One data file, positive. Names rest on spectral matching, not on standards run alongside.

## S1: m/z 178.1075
178.1081 100 precursor, 160.0973 3 C7H14NO3+, 149.0237 8, 133.1057 2, 132.1025 72 C6H14NO2+, 118.0870 4, 114.0921 6 C6H12NO+, 88.0767 4, 88.0225 12, 74.0610 2
Interpretation: C7H15NO4, [M+H]+: CC(C)(NCC(O)CO)C(=O)O or an isomer (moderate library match). Retention time: 581 s.

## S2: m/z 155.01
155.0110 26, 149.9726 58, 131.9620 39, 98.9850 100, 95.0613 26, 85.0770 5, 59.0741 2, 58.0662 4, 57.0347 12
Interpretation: No annotation. Retention time: 623 s.

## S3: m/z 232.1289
174.0770 7, 161.0926 34 C6H13N2O3+ (piece *NC(C)C(=O)NC(C)C(=O)O), 143.0820 100 C6H11N2O2+ (piece *C(=O)C(C)NC(=O)C(C)N), 129.0555 4, 115.0872 93 C5H11N2O+ (piece *C(C)NC(=O)C(C)N), 104.0714 8, 90.0559 5 C3H8NO2+, 72.0816 4
Interpretation: [M+H]+, C9H17N3O4, CC(N)C(=O)NC(C)C(=O)NC(C)C(=O)O, Ala-Ala-Ala [level 2]. Retention time: 636 s.

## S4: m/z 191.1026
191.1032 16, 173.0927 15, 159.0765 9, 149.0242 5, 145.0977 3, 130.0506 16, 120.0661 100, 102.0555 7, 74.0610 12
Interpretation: No annotation. Retention time: 668 s.

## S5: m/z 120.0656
120.0662 12 precursor, 102.0557 15 C4H8NO2+, 84.0453 2 C4H6NO+, 75.0644 3, 74.0610 100 C3H8NO+, 56.0506 29 C3H6N+
Interpretation: Neutral formula C4H9NO3 ([M+H]+); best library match Homoserine, SMILES NC(CCO)C(=O)O. Could also be threonine (CC(O)C(N)C(=O)O). Retention time: 706 s.

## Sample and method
Species: Avena barbata
MS platform: Q Exactive
Preparation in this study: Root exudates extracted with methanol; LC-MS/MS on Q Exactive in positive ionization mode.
Sample: extract: methanol; method: positive mode, MS/MS, Q Exactive; material: root exudate; time: 6 weeks; setting: hydroponic culture
Data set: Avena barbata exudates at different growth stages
